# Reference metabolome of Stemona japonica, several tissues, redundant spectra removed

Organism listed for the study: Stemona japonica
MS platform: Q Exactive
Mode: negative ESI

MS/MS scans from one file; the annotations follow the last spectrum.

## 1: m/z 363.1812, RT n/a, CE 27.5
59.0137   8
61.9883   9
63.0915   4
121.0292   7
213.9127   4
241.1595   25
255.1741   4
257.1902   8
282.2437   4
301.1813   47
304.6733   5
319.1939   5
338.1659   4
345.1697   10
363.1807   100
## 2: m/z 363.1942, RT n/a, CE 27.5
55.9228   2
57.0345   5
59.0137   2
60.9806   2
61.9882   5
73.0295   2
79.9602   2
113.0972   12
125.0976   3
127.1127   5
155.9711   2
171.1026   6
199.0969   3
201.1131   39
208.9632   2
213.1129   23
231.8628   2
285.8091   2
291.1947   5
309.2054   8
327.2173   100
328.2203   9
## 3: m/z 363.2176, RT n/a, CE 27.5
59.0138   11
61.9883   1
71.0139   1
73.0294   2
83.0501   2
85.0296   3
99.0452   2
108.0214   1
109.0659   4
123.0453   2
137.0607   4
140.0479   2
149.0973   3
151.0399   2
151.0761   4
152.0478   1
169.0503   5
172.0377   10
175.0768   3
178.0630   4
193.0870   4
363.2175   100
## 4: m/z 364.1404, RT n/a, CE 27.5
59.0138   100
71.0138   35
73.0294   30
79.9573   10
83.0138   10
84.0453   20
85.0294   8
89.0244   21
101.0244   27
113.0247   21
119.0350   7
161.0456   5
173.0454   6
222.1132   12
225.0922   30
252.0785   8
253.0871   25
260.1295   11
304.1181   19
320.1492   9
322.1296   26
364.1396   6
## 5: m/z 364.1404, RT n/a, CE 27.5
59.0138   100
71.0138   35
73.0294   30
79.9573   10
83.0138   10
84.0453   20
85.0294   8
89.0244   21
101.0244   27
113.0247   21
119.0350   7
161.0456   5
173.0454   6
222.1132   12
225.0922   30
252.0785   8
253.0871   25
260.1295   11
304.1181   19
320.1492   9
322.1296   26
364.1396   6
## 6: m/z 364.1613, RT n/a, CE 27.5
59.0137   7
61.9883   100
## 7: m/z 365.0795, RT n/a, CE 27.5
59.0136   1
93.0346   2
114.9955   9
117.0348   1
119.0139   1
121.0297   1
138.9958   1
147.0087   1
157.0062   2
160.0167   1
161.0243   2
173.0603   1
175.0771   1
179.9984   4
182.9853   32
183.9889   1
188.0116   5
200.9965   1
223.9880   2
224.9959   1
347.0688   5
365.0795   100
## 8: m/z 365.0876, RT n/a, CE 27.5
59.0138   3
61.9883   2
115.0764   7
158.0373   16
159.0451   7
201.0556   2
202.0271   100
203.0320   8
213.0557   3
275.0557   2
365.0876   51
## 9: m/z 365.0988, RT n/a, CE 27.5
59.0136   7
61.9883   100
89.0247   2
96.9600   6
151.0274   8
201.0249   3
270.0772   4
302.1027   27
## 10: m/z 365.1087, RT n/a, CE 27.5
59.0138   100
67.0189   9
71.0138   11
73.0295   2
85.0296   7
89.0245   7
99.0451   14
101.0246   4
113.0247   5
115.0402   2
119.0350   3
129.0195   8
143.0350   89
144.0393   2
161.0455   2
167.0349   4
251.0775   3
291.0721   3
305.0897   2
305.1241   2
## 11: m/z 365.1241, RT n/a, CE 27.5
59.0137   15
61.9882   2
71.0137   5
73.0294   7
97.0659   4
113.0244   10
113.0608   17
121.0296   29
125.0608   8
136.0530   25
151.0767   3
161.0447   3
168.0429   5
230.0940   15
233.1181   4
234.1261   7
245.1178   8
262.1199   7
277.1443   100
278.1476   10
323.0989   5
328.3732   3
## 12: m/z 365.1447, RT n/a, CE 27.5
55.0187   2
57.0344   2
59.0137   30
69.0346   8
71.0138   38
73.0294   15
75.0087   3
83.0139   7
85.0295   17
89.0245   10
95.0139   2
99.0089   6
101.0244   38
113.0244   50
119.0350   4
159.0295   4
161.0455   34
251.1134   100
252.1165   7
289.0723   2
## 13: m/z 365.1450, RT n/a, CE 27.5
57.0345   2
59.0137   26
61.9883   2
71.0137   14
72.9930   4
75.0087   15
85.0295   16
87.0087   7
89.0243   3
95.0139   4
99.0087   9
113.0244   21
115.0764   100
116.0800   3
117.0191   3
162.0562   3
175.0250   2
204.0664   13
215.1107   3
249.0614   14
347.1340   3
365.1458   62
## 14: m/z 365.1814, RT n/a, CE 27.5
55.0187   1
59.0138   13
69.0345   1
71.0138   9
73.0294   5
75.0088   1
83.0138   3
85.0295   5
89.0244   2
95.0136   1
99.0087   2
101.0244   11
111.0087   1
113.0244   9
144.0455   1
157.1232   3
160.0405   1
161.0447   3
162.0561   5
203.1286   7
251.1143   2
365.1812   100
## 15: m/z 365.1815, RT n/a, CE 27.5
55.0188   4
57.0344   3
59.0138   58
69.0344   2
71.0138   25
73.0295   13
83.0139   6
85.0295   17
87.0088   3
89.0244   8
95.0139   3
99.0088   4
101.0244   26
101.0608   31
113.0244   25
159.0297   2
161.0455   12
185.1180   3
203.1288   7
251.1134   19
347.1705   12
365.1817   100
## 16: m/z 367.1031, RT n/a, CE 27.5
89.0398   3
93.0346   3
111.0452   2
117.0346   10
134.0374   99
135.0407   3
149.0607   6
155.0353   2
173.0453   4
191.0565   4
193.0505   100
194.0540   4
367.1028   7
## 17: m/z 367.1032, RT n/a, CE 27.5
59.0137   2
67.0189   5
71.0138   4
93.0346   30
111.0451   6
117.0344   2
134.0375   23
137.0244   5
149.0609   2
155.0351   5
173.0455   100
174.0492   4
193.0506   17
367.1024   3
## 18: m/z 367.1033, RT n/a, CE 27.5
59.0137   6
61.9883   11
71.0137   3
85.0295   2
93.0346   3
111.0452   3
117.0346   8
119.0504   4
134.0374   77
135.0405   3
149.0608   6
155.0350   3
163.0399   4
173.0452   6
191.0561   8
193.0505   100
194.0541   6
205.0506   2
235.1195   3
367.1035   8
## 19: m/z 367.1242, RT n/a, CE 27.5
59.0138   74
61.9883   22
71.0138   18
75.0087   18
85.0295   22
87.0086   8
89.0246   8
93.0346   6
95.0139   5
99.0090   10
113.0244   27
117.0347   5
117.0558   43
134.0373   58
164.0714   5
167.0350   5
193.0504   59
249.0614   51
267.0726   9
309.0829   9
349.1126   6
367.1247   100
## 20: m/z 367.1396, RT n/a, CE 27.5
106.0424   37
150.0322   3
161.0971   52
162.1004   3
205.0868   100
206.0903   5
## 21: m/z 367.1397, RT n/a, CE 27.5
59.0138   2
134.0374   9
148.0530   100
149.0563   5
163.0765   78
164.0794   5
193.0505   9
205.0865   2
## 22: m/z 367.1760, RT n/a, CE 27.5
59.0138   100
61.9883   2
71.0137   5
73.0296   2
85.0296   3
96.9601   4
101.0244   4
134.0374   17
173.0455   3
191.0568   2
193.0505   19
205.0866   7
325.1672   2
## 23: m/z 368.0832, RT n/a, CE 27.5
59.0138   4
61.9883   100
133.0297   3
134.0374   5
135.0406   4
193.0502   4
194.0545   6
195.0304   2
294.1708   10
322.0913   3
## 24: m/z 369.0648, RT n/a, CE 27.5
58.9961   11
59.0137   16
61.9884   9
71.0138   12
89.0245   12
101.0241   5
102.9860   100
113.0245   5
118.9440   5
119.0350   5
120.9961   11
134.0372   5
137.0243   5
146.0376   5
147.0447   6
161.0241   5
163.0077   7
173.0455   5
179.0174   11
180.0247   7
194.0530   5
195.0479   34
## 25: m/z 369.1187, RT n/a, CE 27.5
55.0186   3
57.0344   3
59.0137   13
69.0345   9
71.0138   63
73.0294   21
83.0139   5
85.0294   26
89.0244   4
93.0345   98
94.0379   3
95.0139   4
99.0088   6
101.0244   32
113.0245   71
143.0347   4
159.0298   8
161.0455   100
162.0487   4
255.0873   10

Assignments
1 (363.1812): The ion is C20H27O6-. (p = 1.00).
Peaks: m/z 59.0137 C2H3O2-; m/z 121.0292 C7H5O2-; m/z 241.1595 C17H21O- loss of C3H6O5; m/z 257.1902 C18H25O- loss of C2H2O5; m/z 301.1813 C19H25O3- loss of CH2O3; m/z 345.1697 C20H25O5- loss of H2O; m/z 363.1807 C20H27O6- (precursor)
2 (363.1942): Likely formula C18H32O5 ([M+Cl]-, ion C18H32ClO5-).
Peaks: m/z 57.0345 C3H5O-; m/z 113.0972 C7H13O-; m/z 127.1127 C8H15O-; m/z 171.1026 C9H15O3- loss of C9H17ClO2; m/z 201.1131 C10H17O4- loss of C8H15ClO; m/z 213.1129 C11H17O4- loss of C7H15ClO; m/z 327.2173 C18H31O5- loss of HCl
3 (363.2176): The ion is C21H31O5-. (p = 1.00).
Peaks: m/z 59.0138 C2H3O2-; m/z 71.0139 C3H3O2-; m/z 73.0294 C3H5O2-; m/z 83.0501 C5H7O-; m/z 85.0296 C4H5O2-; m/z 99.0452 C5H7O2-; m/z 108.0214 C6H4O2-•; m/z 109.0659 C7H9O-; m/z 123.0453 C7H7O2-; m/z 137.0607 C8H9O2-; m/z 140.0479 C7H8O3-•; m/z 149.0973 C10H13O-; m/z 151.0399 C8H7O3-; m/z 151.0761 C9H11O2-; m/z 152.0478 C8H8O3-•; m/z 169.0503 C8H9O4- loss of C13H22O; m/z 172.0377 C7H8O5-•; m/z 175.0768 C11H11O2- loss of C10H20O3; m/z 178.0630 C10H10O3-•; m/z 193.0870 C11H13O3- loss of C10H18O2; m/z 363.2175 C21H31O5- (precursor)
4 (364.1404): The ion is C18H22NO7-. Likely class: Indoles and derivatives. (p = 1.00).
Peaks: m/z 59.0138 C2H3O2-; m/z 71.0138 C3H3O2-; m/z 73.0294 C3H5O2-; m/z 83.0138 C4H3O2-; m/z 84.0453 C4H6NO-; m/z 85.0294 C4H5O2-; m/z 89.0244 C3H5O3-; m/z 101.0244 C4H5O3-; m/z 113.0247 C5H5O3-; m/z 119.0350 C4H7O4-; m/z 161.0456 C6H9O5-; m/z 173.0454 C7H9O5- loss of C11H13NO2; m/z 222.1132 C12H16NO3- loss of C6H6O4; m/z 225.0922 C15H13O2- loss of C3H9NO5; m/z 253.0871 C16H13O3- loss of C2H9NO4; m/z 260.1295 C15H18NO3- loss of C3H4O4; m/z 304.1181 C16H18NO5- loss of C2H4O2; m/z 322.1296 C16H20NO6- loss of C2H2O; m/z 364.1396 C18H22NO7- (precursor)
5 (364.1404): The ion is C18H22NO7-. Likely class: Indoles and derivatives. (p = 1.00).
Peaks: m/z 59.0138 C2H3O2-; m/z 71.0138 C3H3O2-; m/z 73.0294 C3H5O2-; m/z 83.0138 C4H3O2-; m/z 84.0453 C4H6NO-; m/z 85.0294 C4H5O2-; m/z 89.0244 C3H5O3-; m/z 101.0244 C4H5O3-; m/z 113.0247 C5H5O3-; m/z 119.0350 C4H7O4-; m/z 161.0456 C6H9O5-; m/z 173.0454 C7H9O5- loss of C11H13NO2; m/z 222.1132 C12H16NO3- loss of C6H6O4; m/z 225.0922 C15H13O2- loss of C3H9NO5; m/z 253.0871 C16H13O3- loss of C2H9NO4; m/z 260.1295 C15H18NO3- loss of C3H4O4; m/z 304.1181 C16H18NO5- loss of C2H4O2; m/z 322.1296 C16H20NO6- loss of C2H2O; m/z 364.1396 C18H22NO7- (precursor)
6 (364.1613): Tentative composition C15H26NO9-. (p = 0.90).
Peaks: m/z 59.0137 C2H3O2-
7 (365.0795): Likely formula C18H19ClO6 ([M-H]-, ion C18H18ClO6-).
Chance of each structure for C18H19ClO6 [M-H]-: Pochonin A, CC1CC2OC2CCC=CC(=O)Cc2c(Cl)c(O)cc(O)c2C(=O)O1 (0.21); Pochonin L, CC1CC(O)C=CC=CCC(=O)Cc2c(Cl)c(O)cc(O)c2C(=O)O1 (0.11); CC1CCC(O)C=CC=CC(=O)Cc2c(Cl)c(O)cc(O)c2C(=O)O1 (0.03); something else (0.65)
Peaks: m/z 93.0346 C6H5O-; m/z 114.9955 C5H4ClO-; m/z 121.0297 C7H5O2-; m/z 157.0062 C7H6ClO2-; m/z 161.0243 C9H5O3-; m/z 179.9984 C9H5ClO2-•; m/z 182.9853 C8H4ClO3- loss of C10H14O3; m/z 224.9959 C10H6ClO4- loss of C8H12O2; m/z 347.0688 C18H16ClO5- loss of H2O; m/z 365.0795 C18H18ClO6- (precursor)
8 (365.0876): Putatively 1-hydroxy-4-[(2S,3R,4S,5S,6R)-3,4,5-trihydroxy-6-(hydroxymethyl)oxan-2-yl]oxynaphthalene-2-carboxylic acid (C17H18O9, [M-H]-): O=C(O)c1cc(OC2OC(CO)C(O)C(O)C2O)c2ccccc2c1O Regioisomers cannot be ruled out by MS2. (Organooxygen compounds).
Peaks: m/z 158.0373 C10H6O2-•; m/z 159.0451 C10H7O2-; m/z 201.0556 C12H9O3- loss of C5H8O6; m/z 202.0271 C11H6O4-•; m/z 213.0557 C13H9O3- loss of C4H8O6; m/z 365.0876 C17H17O9- (precursor)
9 (365.0988): Precursor ion composition C16H17N2O8-; no structure assigned.
Peaks: m/z 59.0136 C2H3O2-; m/z 270.0772 C15H12NO4- loss of CH5NO4
10 (365.1087): Level 3: related to the [M+CH3COO]- ion of 2-methyl-3-[(2S,3R,4S,5S,6R)-3,4,5-trihydroxy-6-(hydroxymethyl)oxan-2-yl]oxypyran-4-one, Cc1occc(=O)c1OC1OC(CO)C(O)C(O)C1O, with +H2O (+18.0106 Da). 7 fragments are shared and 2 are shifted. That gives C14H21O11-. Treat the relationship as a lead only.
Peaks: m/z 59.0138 C2H3O2-; m/z 71.0138 C3H3O2-; m/z 73.0295 C3H5O2-; m/z 85.0296 C4H5O2-; m/z 89.0245 C3H5O3-; m/z 101.0246 C4H5O3-; m/z 113.0247 C5H5O3-; m/z 115.0402 C5H7O3-; m/z 119.0350 C4H7O4-; m/z 143.0350 C6H7O4-; m/z 161.0455 C6H9O5-
11 (365.1241): Likely formula C18H22O8 ([M-H]-, ion C18H21O8-).
Peaks: m/z 59.0137 C2H3O2-; m/z 71.0137 C3H3O2-; m/z 73.0294 C3H5O2-; m/z 113.0244 C5H5O3-; m/z 113.0608 C6H9O2-; m/z 121.0296 C7H5O2-; m/z 125.0608 C7H9O2-; m/z 136.0530 C8H8O2-•; m/z 230.0940 C14H14O3-•; m/z 233.1181 C14H17O3- loss of C4H4O5; m/z 245.1178 C15H17O3- loss of C3H4O5; m/z 277.1443 C16H21O4- loss of C2O4
12 (365.1447): The ion is C15H25O10-. (p = 0.96).
Peaks: m/z 59.0137 C2H3O2-; m/z 69.0346 C4H5O-; m/z 71.0138 C3H3O2-; m/z 73.0294 C3H5O2-; m/z 83.0139 C4H3O2-; m/z 85.0295 C4H5O2-; m/z 89.0245 C3H5O3-; m/z 99.0089 C4H3O3-; m/z 101.0244 C4H5O3-; m/z 113.0244 C5H5O3-; m/z 119.0350 C4H7O4-; m/z 161.0455 C6H9O5-; m/z 251.1134 C10H19O7- loss of C5H6O3
13 (365.1450): Likely formula C15H26O10 ([M-H]-, ion C15H25O10-). Likely class: Fatty Acyls. (p = 0.99).
Peaks: m/z 59.0137 C2H3O2-; m/z 71.0137 C3H3O2-; m/z 75.0087 C2H3O3-; m/z 85.0295 C4H5O2-; m/z 87.0087 C3H3O3-; m/z 95.0139 C5H3O2-; m/z 99.0087 C4H3O3-; m/z 113.0244 C5H5O3-; m/z 115.0764 C6H11O2-; m/z 249.0614 C9H13O8- loss of C6H12O2; m/z 365.1458 C15H25O10- (precursor)
14 (365.1814): The ion is C16H29O9-.
Peaks: m/z 55.0187 C3H3O-; m/z 59.0138 C2H3O2-; m/z 69.0345 C4H5O-; m/z 71.0138 C3H3O2-; m/z 73.0294 C3H5O2-; m/z 75.0088 C2H3O3-; m/z 83.0138 C4H3O2-; m/z 85.0295 C4H5O2-; m/z 89.0244 C3H5O3-; m/z 95.0136 C5H3O2-; m/z 99.0087 C4H3O3-; m/z 101.0244 C4H5O3-; m/z 111.0087 C5H3O3-; m/z 113.0244 C5H5O3-; m/z 157.1232 C9H17O2-; m/z 161.0447 C6H9O5-; m/z 203.1286 C10H19O4- loss of C6H10O5; m/z 251.1143 C10H19O7- loss of C6H10O2; m/z 365.1812 C16H29O9- (precursor)
15 (365.1815): Likely formula C16H30O9 ([M-H]-, ion C16H29O9-). Likely class: Fatty Acyls. (p = 0.93).
Peaks: m/z 55.0188 C3H3O-; m/z 57.0344 C3H5O-; m/z 59.0138 C2H3O2-; m/z 69.0344 C4H5O-; m/z 71.0138 C3H3O2-; m/z 73.0295 C3H5O2-; m/z 83.0139 C4H3O2-; m/z 85.0295 C4H5O2-; m/z 87.0088 C3H3O3-; m/z 89.0244 C3H5O3-; m/z 95.0139 C5H3O2-; m/z 99.0088 C4H3O3-; m/z 101.0244 C4H5O3-; m/z 101.0608 C5H9O2-; m/z 113.0244 C5H5O3-; m/z 159.0297 C6H7O5-; m/z 161.0455 C6H9O5-; m/z 185.1180 C10H17O3- loss of C6H12O6; m/z 203.1288 C10H19O4- loss of C6H10O5; m/z 251.1134 C10H19O7- loss of C6H10O2; m/z 347.1705 C16H27O8- loss of H2O; m/z 365.1817 C16H29O9- (precursor)
16 (367.1031): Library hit: 3-O-Feruloylquinic acid; C17H20O9; [M-H]-; O=C(C=Cc1ccc(O)c(OC)c1)OC1CC(O)(C(=O)O)CC(O)C1O. Class: Organooxygen compounds.
Peaks: m/z 89.0398 C7H5-; m/z 93.0346 C6H5O-; m/z 111.0452 C6H7O2-; m/z 117.0346 C8H5O-; m/z 134.0374 C8H6O2-•; m/z 149.0607 C9H9O2-; m/z 155.0353 C7H7O4-; m/z 173.0453 C7H9O5- loss of C10H10O4; m/z 191.0565 C7H11O6- quinate; m/z 193.0505 C10H9O4- loss of C7H10O5; m/z 367.1028 C17H19O9- (precursor)
17 (367.1032): 4-Feruloylquinic acid, C17H20O9, [M-H]-, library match (level 2). SMILES COc1cc(C=CC(=O)OC2C(O)CC(O)(C(=O)O)CC2O)ccc1O. Belongs to Organic oxygen compounds / Organooxygen compounds.
Peaks: m/z 59.0137 C2H3O2- acetate or sugar cross-ring ion; m/z 67.0189 C4H3O-; m/z 71.0138 C3H3O2-; m/z 93.0346 C6H5O-; m/z 111.0451 C6H7O2-; m/z 117.0344 C8H5O-; m/z 134.0375 C8H6O2-•; m/z 137.0244 C7H5O3-; m/z 149.0609 C9H9O2-; m/z 155.0351 C7H7O4-; m/z 173.0455 C7H9O5- loss of C10H10O4; m/z 193.0506 C10H9O4- loss of C7H10O5; m/z 367.1024 C17H19O9- (precursor)
18 (367.1033): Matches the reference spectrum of 3-O-Feruloylquinic acid. Formula C17H20O9, ion [M-H]-, structure COc1cc(C=CC(=O)OC2CC(O)(C(=O)O)CC(O)C2O)ccc1O. Compound class: Organic oxygen compounds > Organooxygen compounds.
Peaks: m/z 93.0346 C6H5O-; m/z 111.0452 C6H7O2-; m/z 117.0346 C8H5O-; m/z 134.0374 C8H6O2-•; m/z 149.0608 C9H9O2-; m/z 155.0350 C7H7O4-; m/z 173.0452 C7H9O5- loss of C10H10O4; m/z 191.0561 C7H11O6- quinate; m/z 193.0505 C10H9O4- loss of C7H10O5; m/z 367.1035 C17H19O9- (precursor)
19 (367.1242): The ion is C14H23O11-.
Peaks: m/z 59.0138 C2H3O2-; m/z 71.0138 C3H3O2-; m/z 75.0087 C2H3O3-; m/z 85.0295 C4H5O2-; m/z 87.0086 C3H3O3-; m/z 89.0246 C3H5O3-; m/z 93.0346 C6H5O-; m/z 95.0139 C5H3O2-; m/z 99.0090 C4H3O3-; m/z 113.0244 C5H5O3-; m/z 117.0347 C8H5O-; m/z 117.0558 C5H9O3-; m/z 134.0373 C8H6O2-•; m/z 167.0350 C8H7O4-; m/z 193.0504 C10H9O4- loss of C4H14O7; m/z 249.0614 C9H13O8- loss of C5H10O3; m/z 267.0726 C9H15O9- loss of C5H8O2; m/z 309.0829 C11H17O10- loss of C3H6O; m/z 367.1247 C14H23O11- (precursor)
20 (367.1396): Likely formula C18H24O8 ([M-H]-, ion C18H23O8-).
Chance of each structure for C18H24O8 [M-H]-: 4-Hydroxy-3-prenylbenzoic acid glucoside, CC(C)=CCc1cc(C(=O)O)ccc1OC1OC(CO)C(O)C(O)C1O (0.12); something else (0.88)
Peaks: m/z 106.0424 C7H6O-•; m/z 161.0971 C11H13O-; m/z 205.0868 C12H13O3- loss of C6H10O5
21 (367.1397): Likely formula C18H24O8 ([M-H]-, ion C18H23O8-).
Peaks: m/z 148.0530 C9H8O2-•; m/z 163.0765 C10H11O2-; m/z 193.0505 C10H9O4- loss of C8H14O4
22 (367.1760): Tentative composition C19H27O7-. (p = 0.73).
Peaks: m/z 59.0138 C2H3O2-; m/z 71.0137 C3H3O2-; m/z 101.0244 C4H5O3-; m/z 134.0374 C8H6O2-•; m/z 193.0505 C10H9O4- loss of C9H18O3; m/z 205.0866 C12H13O3- loss of C7H14O4
23 (368.0832): The ion is best explained as C12H18NO12-.
24 (369.0648): Level 4: C16H18O8S | [M-H]-.
Peaks: m/z 58.9961 C2H3S-; m/z 59.0137 C2H3O2-; m/z 71.0138 C3H3O2-; m/z 89.0245 C3H5O3-; m/z 101.0241 C4H5O3-; m/z 102.9860 C3H3O2S-; m/z 113.0245 C5H5O3-; m/z 119.0350 C4H7O4-; m/z 120.9961 C3H5O3S-; m/z 137.0243 C7H5O3-; m/z 147.0447 C9H7O2-; m/z 161.0241 C9H5O3-; m/z 163.0077 C5H7O4S-; m/z 173.0455 C7H9O5- loss of C9H8O3S; m/z 179.0174 C9H7O2S- loss of C7H10O6; m/z 195.0479 C10H11O2S- loss of C6H6O6
25 (369.1187): C17H21O9- fits the precursor and fragments; [M-H]- of C17H22O9. Structure not assigned.
Peaks: m/z 59.0137 C2H3O2-; m/z 69.0345 C4H5O-; m/z 71.0138 C3H3O2-; m/z 73.0294 C3H5O2-; m/z 83.0139 C4H3O2-; m/z 85.0294 C4H5O2-; m/z 89.0244 C3H5O3-; m/z 93.0345 C6H5O-; m/z 95.0139 C5H3O2-; m/z 99.0088 C4H3O3-; m/z 101.0244 C4H5O3-; m/z 113.0245 C5H5O3-; m/z 143.0347 C6H7O4-; m/z 159.0298 C6H7O5-; m/z 161.0455 C6H9O5-; m/z 255.0873 C12H15O6- loss of C5H6O3
